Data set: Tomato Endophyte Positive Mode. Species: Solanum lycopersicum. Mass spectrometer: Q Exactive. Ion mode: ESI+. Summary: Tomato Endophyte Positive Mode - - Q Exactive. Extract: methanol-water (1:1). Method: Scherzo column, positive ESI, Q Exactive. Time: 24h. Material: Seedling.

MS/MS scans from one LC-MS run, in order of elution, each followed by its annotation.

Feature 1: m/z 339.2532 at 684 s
strong (>30%): 275.200 [C18H27O2+ (loss of C2H8O2)] 293.211 [C18H29O3+ (loss of C2H6O)] 71.086 [C5H11+] 99.080 [C6H11O+] 109.101 [C8H13+] 339.253 [C20H35O4+ (precursor)] 173.118 [C9H17O3+] 151.112 [C10H15O+] 81.070 [C6H9+]
medium (5-30%): 95.086 [C7H11+] 93.070 [C7H9+] 177.128 [C12H17O+] 97.101 [C7H13+] 107.086 [C8H11+] 223.170 [C14H23O2+] 149.133 [C11H17+] 91.054 [C7H7+] 133.101 [C10H13+] 321.242 [C20H33O3+ (loss of H2O)] 125.096 [C8H13O+] 79.054 [C6H7+] 159.117 [C12H15+]
Call: Likely formula C20H34O4 ([M+H]+, ion C20H35O4+). Likely class: Fatty Acyls.

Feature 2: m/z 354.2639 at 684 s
strong (>30%): 154.123 [C9H16NO+] 172.133 [C9H18NO2+] 196.133 [C11H18NO2+]
medium (5-30%): 354.265 [C20H36NO4+ (precursor)] 294.242 [C18H32NO2+ (loss of C2H4O2)] 109.101 [C8H13+] 277.216 [C18H29O2+ (loss of C2H7NO2)] 137.096 [C9H13O+] 214.144 [C11H20NO3+] 119.086 [C9H11+] 93.070 [C7H9+] 336.254 [C20H34NO3+ (loss of H2O)] 81.070 [C6H9+] 95.086 [C7H11+]
weak (<5%): 167.107 [C10H15O2+] 107.085 [C8H11+] 276.232 [C18H30NO+ (loss of C2H6O3)] 91.054 [C7H7+] 79.054 125.096 173.117 121.101
Call: The ion is C20H36NO4+.

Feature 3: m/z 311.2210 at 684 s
strong (>30%): 293.211 [C18H29O3+ (loss of H2O)] 95.086 [C7H11+] 155.107 109.101 [C8H13+] 151.112 [C10H15O+] 71.086 [C5H11+] 139.112 [C9H15O+] 93.070 [C7H9+] 99.080 [C6H11O+] 275.200
medium (5-30%): 81.070 [C6H9+] 137.096 [C9H13O+] 119.086 [C9H11+] 133.101 [C10H13+] 91.054 [C7H7+] 79.054 [C6H7+] 177.128 [C12H17O+] 123.081 [C8H11O+] 195.138 [C12H19O2+] 99.044 [C5H7O2+] 83.049 [C5H7O+] 311.221 [C18H31O4+ (precursor)]
Call: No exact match. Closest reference: FA 18:3;O ([M+H]+ 295.2268), shifted by +15.9949 (+O). 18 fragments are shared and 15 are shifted. So [M+H]+ of C18H30O4. The link is tentative.

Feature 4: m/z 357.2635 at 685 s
strong (>30%): 293.211 [C18H29O3+ (loss of C2H8O2)] 71.086 [C5H11+] 99.080 [C6H11O+] 151.112 [C10H15O+] 195.138 [C12H19O2+] 95.086 [C7H11+] 155.107 [C9H15O2+]
medium (5-30%): 81.070 [C6H9+] 275.200 [C18H27O2+ (loss of C2H10O3)] 107.085 [C8H11+] 93.070 [C7H9+] 109.101 [C8H13+] 177.127 [C12H17O+] 83.049 [C5H7O+] 133.101 [C10H13+] 119.086 [C9H11+] 99.044 [C5H7O2+] 167.143 [C11H19O+] 149.133 [C11H17+] 91.055 [C7H7+] 173.117 [C9H17O3+] 79.055 [C6H7+]
Call: Likely formula C20H36O5 ([M+H]+, ion C20H37O5+).

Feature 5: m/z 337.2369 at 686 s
strong (>30%): 111.044 [C6H7O2+]
medium (5-30%): 291.195 [C18H27O3+ (loss of C2H6O)] 153.091 [C9H13O2+] 99.044 [C5H7O2+] 83.049 [C5H7O+] 273.185 [C18H25O2+ (loss of C2H8O2)] 93.070 [C7H9+] 97.065 [C6H9O+] 95.086 [C7H11+] 149.096 [C10H13O+] 107.085 [C8H11+] 81.070 [C6H9+] 161.096 [C11H13O+] 109.101 [C8H13+] 107.049 [C7H7O+] 337.236 [C20H33O4+ (precursor)] 91.054 [C7H7+] 79.054 [C6H7+] 95.049 [C6H7O+] 133.101 [C10H13+] 137.096 [C9H13O+] 125.096 [C8H13O+]
Call: The ion is C20H33O4+.

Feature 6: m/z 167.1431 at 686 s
strong (>30%): 167.143 [C11H19O+ (precursor)] 83.049 [C5H7O+ (loss of C6H12)] 85.065 [C5H9O+ (loss of C6H10)] 81.070 [C6H9+ (loss of C5H10O)] 93.070 [C7H9+ (loss of C4H10O)] 97.065 [C6H9O+ (loss of C5H10)] 107.086 [C8H11+ (loss of C3H8O)] 84.960 79.054 [C6H7+ (loss of C5H12O)] 121.101 [C9H13+ (loss of C2H6O)]
medium (5-30%): 95.086 [C7H11+ (loss of C4H8O)] 149.133 [C11H17+ (loss of H2O)] 83.086 [C6H11+ (loss of C5H8O)] 111.080 [C7H11O+ (loss of C4H8)] 102.970 120.981 91.054 [C7H7+ (loss of C4H12O)] 109.101 [C8H13+ (loss of C3H6O)] 152.079 109.065 [C7H9O+ (loss of C4H10)] 125.096 [C8H13O+ (loss of C3H6)] 97.101 [C7H13+ (loss of C4H6O)]
Call: Likely formula C11H18O ([M+H]+, ion C11H19O+).
Candidates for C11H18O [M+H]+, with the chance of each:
0.07 2,4-Undecadienal, CCCCCCC=CC=CC=O
0.06 cyclobutyl(cyclohexyl)methanone, O=C(C1CCCCC1)C1CCC1
0.03 2,6-dimethylnona-6,8-dien-4-one, C=CC=C(C)CC(=O)CC(C)C
0.84 not listed

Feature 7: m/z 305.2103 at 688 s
strong (>30%): 81.070 [C6H9+] 305.211 [C19H29O3+ (precursor)] 119.086 [C9H11+] 273.185 79.054 [C6H7+] 147.080 [C10H11O+] 145.101 [C11H13+] 93.070 [C7H9+] 91.054 [C7H7+] 117.070 [C9H9+] 135.080 [C9H11O+] 107.086 [C8H11+] 131.085 [C10H11+] 125.096 [C8H13O+] 105.070 [C8H9+] 121.065 [C8H9O+] 95.086 [C7H11+] 97.101 [C7H13+]
medium (5-30%): 121.101 [C9H13+] 95.049 [C6H7O+] 161.096 [C11H13O+] 107.049 [C7H7O+]
Call: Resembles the [M+H-H2O]+ spectrum of FA 18:3;O2 (m/z 293.2111); the precursor differs by +C. 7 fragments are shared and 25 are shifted. That gives C19H29O3+. The formula is firmer than the structure.

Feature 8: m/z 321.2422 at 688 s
strong (>30%): 275.200 [C18H27O2+ (loss of C2H6O)] 321.242 [C20H33O3+ (precursor)] 107.086 [C8H11+] 81.070 [C6H9+] 105.070 [C8H9+] 93.070 [C7H9+] 91.054 [C7H7+] 79.054 [C6H7+] 95.086 [C7H11+] 119.086 [C9H11+]
medium (5-30%): 133.101 [C10H13+] 149.096 [C10H13O+] 131.085 [C10H11+] 145.101 [C11H13+] 109.065 [C7H9O+] 109.101 [C8H13+] 121.101 [C9H13+] 95.049 [C6H7O+] 289.180 147.117 [C11H15+] 159.117 [C12H15+] 151.112 [C10H15O+]
Call: The ion is C20H33O3+.

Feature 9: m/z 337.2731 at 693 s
strong (>30%): 337.273 [C21H37O3+ (precursor)] 81.070 [C6H9+] 95.086 [C7H11+] 109.101 [C8H13+] 107.086 [C8H11+]
medium (5-30%): 93.070 [C7H9+] 79.054 [C6H7+] 83.086 [C6H11+] 273.185 121.101 [C9H13+] 97.101 [C7H13+] 91.054 [C7H7+] 123.117 [C9H15+] 133.101 [C10H13+] 119.086 [C9H11+] 291.195 263.236 [C18H31O+ (loss of C3H6O2)] 105.070 [C8H9+] 111.044 [C6H7O2+] 147.117 [C11H15+] 135.117 [C10H15+] 149.133 [C11H17+]
Call: The ion is C21H37O3+.

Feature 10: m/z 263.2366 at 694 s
strong (>30%): 81.070 [C6H9+] 95.086 [C7H11+] 263.237 [C18H31O+ (precursor)] 109.101 [C8H13+] 245.226 [C18H29+ (loss of H2O)] 93.070 [C7H9+] 121.101 [C9H13+]
medium (5-30%): 133.101 [C10H13+] 79.054 [C6H7+] 123.117 [C9H15+] 107.086 [C8H11+] 161.133 [C12H17+] 119.086 [C9H11+] 91.054 [C7H7+] 83.086 [C6H11+] 135.117 [C10H15+] 147.117 [C11H15+] 165.164 [C12H21+ (loss of C6H10O)] 105.070 [C8H9+] 149.133 [C11H17+] 175.148 [C13H19+ (loss of C5H12O)] 163.148 [C12H19+]
Call: The ion is C18H31O+.

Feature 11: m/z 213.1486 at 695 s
strong (>30%): 111.044 [C6H7O2+] 181.122 [C11H17O2+ (loss of CH4O)]
medium (5-30%): 163.112 [C11H15O+ (loss of CH6O2)] 135.117 [C10H15+ (loss of C2H6O3)] 125.060 [C7H9O2+ (loss of C5H12O)] 145.101 [C11H13+ (loss of CH8O3)] 107.086 [C8H11+] 135.081 [C9H11O+ (loss of C3H10O2)] 93.070 [C7H9+] 95.086 [C7H11+] 83.049 [C5H7O+] 153.127 [C10H17O+ (loss of C2H4O2)] 139.075 [C8H11O2+ (loss of C4H10O)] 81.070 [C6H9+]
weak (<5%): 195.138 [C12H19O2+ (loss of H2O)] 121.101 [C9H13+ (loss of C3H8O3)] 109.065 [C7H9O+] 85.065 [C5H9O+] 168.102 97.065 [C6H9O+] 111.080 109.101
Call: The ion is C12H21O3+.

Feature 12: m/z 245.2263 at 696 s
strong (>30%): 245.226 [C18H29+ (precursor)] 161.133 [C12H17+ (loss of C6H12)]
medium (5-30%): 133.101 [C10H13+] 121.101 [C9H13+] 95.086 [C7H11+] 81.070 [C6H9+] 119.086 [C9H11+] 91.054 [C7H7+] 147.117 [C11H15+ (loss of C7H14)] 93.070 [C7H9+] 175.148 [C13H19+ (loss of C5H10)] 105.070 [C8H9+] 107.086 [C8H11+] 79.054 [C6H7+] 163.148 [C12H19+ (loss of C6H10)] 135.117 [C10H15+] 149.132 [C11H17+ (loss of C7H12)] 109.101 [C8H13+] 189.164 [C14H21+ (loss of C4H8)] 123.117 [C9H15+] 117.070 [C9H9+] 145.101 [C11H13+]
Call: The ion is C18H29+.

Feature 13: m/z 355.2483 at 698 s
strong (>30%): 337.237 [C20H33O4+ (loss of H2O)] 109.101 [C8H13+]
medium (5-30%): 125.096 [C8H13O+] 239.128 [C13H19O4+] 97.101 [C7H13+] 95.086 [C7H11+] 291.195 [C18H27O3+ (loss of C2H8O2)] 81.070 [C6H9+] 119.086 [C9H11+] 107.086 [C8H11+] 93.070 [C7H9+] 79.054 [C6H7+] 91.054 [C7H7+] 137.096 [C9H13O+] 155.107 [C9H15O2+] 83.086 [C6H11+] 121.101 [C9H13+] 165.091 [C10H13O2+] 319.227 [C20H31O3+ (loss of 2 H2O)] 309.206 [C18H29O4+ (loss of C2H6O)] 273.184 [C18H25O2+ (loss of C2H10O3)] 167.107 [C10H15O2+]
Call: The ion is C20H35O5+.

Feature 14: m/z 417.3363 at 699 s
strong (>30%): 273.221 [C19H29O+] 161.133 [C12H17+] 255.211 [C19H27+]
medium (5-30%): 417.336 [C27H45O3+ (precursor)] 147.117 [C11H15+] 159.117 [C12H15+] 125.096 [C8H13O+] 107.086 [C8H11+] 105.070 [C8H9+] 145.101 [C11H13+] 173.133 [C13H17+] 133.101 [C10H13+]
weak (<5%): 119.086 [C9H11+] 135.117 [C10H15+] 121.101 [C9H13+] 81.070 [C6H9+] 95.086 [C7H11+] 115.075 109.101 [C8H13+] 93.070 [C7H9+] 97.065 131.086 [C10H11+]
Call: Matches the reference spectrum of Tigogenin. Formula C27H44O3, ion [M+H]+, structure CC1CCC2(OC1)OC1CC3C4CCC5CC(O)CCC5(C)C4CCC3(C)C1C2C. (Prenol lipids)

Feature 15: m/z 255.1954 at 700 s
strong (>30%): 71.049 [C4H7O+] 81.070 [C6H9+] 93.070 [C7H9+] 159.117 [C12H15+ (loss of C3H12O3)] 135.117 [C10H15+] 95.086 [C7H11+]
medium (5-30%): 149.133 [C11H17+] 177.128 [C12H17O+ (loss of C3H10O2)] 85.065 [C5H9O+] 79.054 [C6H7+] 107.086 [C8H11+] 117.070 [C9H9+] 133.101 [C10H13+] 131.086 [C10H11+] 91.054 [C7H7+] 97.065 [C6H9O+] 105.070 [C8H9+] 121.101 [C9H13+] 99.080 [C6H11O+] 111.080 [C7H11O+] 95.049 [C6H7O+]
weak (<5%): 83.086 [C6H11+]
Call: The ion is C15H27O3+.

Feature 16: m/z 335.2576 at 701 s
strong (>30%): 335.258 [C21H35O3+ (precursor)] 275.200 [C18H27O2+ (loss of C3H8O)]
medium (5-30%): 119.086 [C9H11+] 105.070 [C8H9+] 93.070 [C7H9+] 91.054 [C7H7+] 81.070 [C6H9+] 257.190 [C18H25O+ (loss of C3H10O2)] 133.101 [C10H13+] 239.180 [C18H23+ (loss of C3H12O3)] 151.112 [C10H15O+] 107.086 [C8H11+] 95.086 [C7H11+] 109.065 [C7H9O+] 79.054 [C6H7+] 147.117 [C11H15+] 131.086 [C10H11+] 303.232 121.101 [C9H13+] 145.101 [C11H13+] 109.101 [C8H13+] 163.112 [C11H15O+]
Call: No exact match. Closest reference: FA 18:2;O3 ([M+H-2H2O]+ 293.2111), shifted by +42.0470 (+C3H6). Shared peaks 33, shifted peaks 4. Ion formula C21H35O3+. Most simply C3H6 more (longer chain), position undetermined. The scaffold is a hypothesis.

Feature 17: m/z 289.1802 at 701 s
strong (>30%): 165.091 [C10H13O2+]
medium (5-30%): 93.070 [C7H9+] 107.086 [C8H11+] 107.049 [C7H7O+] 273.185 79.054 [C6H7+] 81.070 [C6H9+] 95.086 [C7H11+] 245.190 [C17H25O+ (loss of CO2)] 135.080 [C9H11O+] 109.101 [C8H13+] 149.096 [C10H13O+] 91.054 [C7H7+] 105.070 [C8H9+] 119.086 [C9H11+] 171.102 [C9H15O3+] 151.112 [C10H15O+] 131.086 [C10H11+] 99.081 [C6H11O+] 125.096 [C8H13O+] 133.101 [C10H13+] 121.101 [C9H13+]
Call: Ion formula probably C18H25O3+.

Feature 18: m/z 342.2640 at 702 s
strong (>30%): 107.086 [C8H11+] 125.096 [C8H13O+] 203.128 [C10H19O4+] 97.101 [C7H13+] 275.200 [C18H27O2+ (loss of CH9NO2)]
medium (5-30%): 79.054 [C6H7+] 135.080 [C9H11O+] 83.086 [C6H11+] 289.216 [C19H29O2+ (loss of 2 H2O + NH3)] 153.091 [C9H13O2+] 93.070 [C7H9+] 257.190 [C18H25O+ (loss of CH11NO3)] 145.101 [C11H13+] 81.070 [C6H9+] 105.070 [C8H9+] 133.101 [C10H13+] 307.226 [C19H31O3+ (loss of H2O + NH3)] 91.054 [C7H7+] 119.086 [C9H11+] 147.117 [C11H15+] 157.123 [C9H17O2+] 95.085 [C7H11+]
Call: The ion is C19H36NO4+.

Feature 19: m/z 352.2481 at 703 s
strong (>30%): 334.237 [C20H32NO3+ (loss of H2O)] 352.249 [C20H34NO4+ (precursor)] 97.101 [C7H13+] 125.096 [C8H13O+] 182.154 [C11H20NO+]
medium (5-30%): 83.086 [C6H11+] 189.112 [C9H17O4+] 107.086 [C8H11+] 79.054 [C6H7+] 81.070 [C6H9+] 126.091 [C7H12NO+] 164.143 [C11H18N+] 292.227 [C18H30NO2+ (loss of C2H4O2)] 125.060 [C7H9O2+] 93.070 [C7H9+] 215.128 [C11H19O4+] 94.065 [C6H8N+] 208.133 [C12H18NO2+] 293.210 [C18H29O3+ (loss of C2H5NO)] 109.101 [C8H13+]
weak (<5%): 296.198 205.195 [C15H25+]
Call: The ion is C20H34NO4+.

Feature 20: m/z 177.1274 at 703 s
strong (>30%): 177.127 [C12H17O+ (precursor)] 93.070 [C7H9+ (loss of C5H8O)] 159.117 [C12H15+ (loss of H2O)] 81.070 [C6H9+ (loss of C6H8O)] 133.101 [C10H13+ (loss of C2H4O)]
medium (5-30%): 91.054 [C7H7+ (loss of C5H10O)] 131.086 [C10H11+ (loss of C2H6O)] 79.054 [C6H7+ (loss of C6H10O)] 149.133 [C11H17+ (loss of CO)] 117.070 [C9H9+ (loss of C3H8O)] 107.086 [C8H11+ (loss of C4H6O)] 105.070 [C8H9+ (loss of C4H8O)] 135.117 [C10H15+ (loss of C2H2O)] 121.101 [C9H13+ (loss of C3H4O)] 95.049 [C6H7O+ (loss of C6H10)] 97.065 [C6H9O+ (loss of C6H8)] 95.086 [C7H11+ (loss of C5H6O)] 135.080 [C9H11O+ (loss of C3H6)] 119.086 [C9H11+ (loss of C3H6O)]
weak (<5%): 109.065 [C7H9O+ (loss of C5H8)] 83.049 [C5H7O+ (loss of C7H10)] 149.096 [C10H13O+ (loss of C2H4)]
Call: The ion is C12H17O+.

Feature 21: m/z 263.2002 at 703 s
strong (>30%): 93.070 [C7H9+] 121.101 [C9H13+] 79.054 [C6H7+] 91.054 [C7H7+] 107.086 [C8H11+] 263.201 [C17H27O2+ (precursor)] 133.101 [C10H13+]
medium (5-30%): 119.086 [C9H11+] 81.070 [C6H9+] 199.148 [C15H19+ (loss of C2H8O2)] 95.086 [C7H11+] 217.159 [C15H21O+ (loss of C2H6O)] 175.148 [C13H19+ (loss of C4H8O2)] 135.117 [C10H15+] 95.049 [C6H7O+] 105.070 [C8H9+] 189.164 [C14H21+ (loss of C3H6O2)] 131.086 [C10H11+] 109.101 [C8H13+] 135.080 [C9H11O+] 117.070 [C9H9+] 157.101
Call: The ion is C17H27O2+.

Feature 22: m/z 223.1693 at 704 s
strong (>30%): 81.070 [C6H9+] 93.070 [C7H9+] 135.117 [C10H15+ (loss of C4H8O2)] 95.086 [C7H11+] 177.128 [C12H17O+ (loss of C2H6O)] 159.117 [C12H15+ (loss of C2H8O2)] 149.133 [C11H17+ (loss of C3H6O2)]
medium (5-30%): 107.086 [C8H11+] 79.054 [C6H7+] 133.101 [C10H13+ (loss of C4H10O2)] 131.086 91.054 [C7H7+] 117.070 [C9H9+] 85.065 [C5H9O+] 105.070 [C8H9+] 223.169 [C14H23O2+ (precursor)] 121.101 [C9H13+] 119.085 [C9H11+] 95.049 [C6H7O+] 83.049 [C5H7O+] 97.065 [C6H9O+]
weak (<5%): 87.044 [C4H7O2+]
Call: The ion is C14H23O2+.

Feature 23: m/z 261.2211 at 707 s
strong (>30%): 261.221 [C18H29O+ (precursor)] 243.211 [C18H27+ (loss of H2O)] 93.070 [C7H9+] 121.101 [C9H13+] 81.070 [C6H9+] 163.148 [C12H19+ (loss of C6H10O)] 149.133 [C11H17+] 135.117 [C10H15+]
medium (5-30%): 107.086 [C8H11+] 95.086 [C7H11+] 79.054 [C6H7+] 145.101 [C11H13+] 91.054 [C7H7+] 133.101 [C10H13+] 161.133 [C12H17+] 147.117 [C11H15+] 131.086 [C10H11+] 109.101 [C8H13+] 173.133 [C13H17+ (loss of C5H12O)] 119.086 [C9H11+] 105.070 [C8H9+] 159.117 [C12H15+]
Call: The ion is C18H29O+. Likely class: Fatty Acyls.

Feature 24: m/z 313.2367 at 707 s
strong (>30%): 277.216 [C18H29O2+ (loss of 2 H2O)] 295.226 [C18H31O3+ (loss of H2O)] 81.070 [C6H9+] 95.086 [C7H11+] 109.101 [C8H13+] 93.070 [C7H9+] 139.112 [C9H15O+] 97.101 [C7H13+] 125.096 [C8H13O+] 107.086 [C8H11+] 79.054 [C6H7+] 121.101 [C9H13+] 123.080 [C8H11O+] 135.117 [C10H15+]
medium (5-30%): 83.086 [C6H11+] 119.086 [C9H11+] 249.221 137.096 [C9H13O+] 91.054 [C7H7+] 151.112 [C10H15O+] 105.070 [C8H9+] 189.112
Call: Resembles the [M+H-H2O]+ spectrum of FA 18:2;O3 (m/z 311.2217); the precursor differs by +H2. 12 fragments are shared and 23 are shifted. That gives C18H33O4+. Likely change: two more hydrogens (a reduced form). The scaffold is a hypothesis.

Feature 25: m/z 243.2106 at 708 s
strong (>30%): 243.211 [C18H27+ (precursor)]
medium (5-30%): 161.133 [C12H17+ (loss of C6H10)] 173.133 [C13H17+ (loss of C5H10)] 147.117 [C11H15+ (loss of C7H12)] 145.101 [C11H13+ (loss of C7H14)] 133.101 [C10H13+] 81.070 [C6H9+] 131.086 [C10H11+] 119.086 [C9H11+] 95.086 [C7H11+] 121.101 [C9H13+] 187.148 [C14H19+ (loss of C4H8)] 159.117 [C12H15+ (loss of C6H12)] 91.054 [C7H7+] 109.101 [C8H13+] 105.070 [C8H9+] 135.117 [C10H15+] 93.070 [C7H9+] 107.086 [C8H11+] 149.133 [C11H17+ (loss of C7H10)] 201.164 [C15H21+ (loss of C3H6)] 79.054 [C6H7+]
Call: The ion is C18H27+.
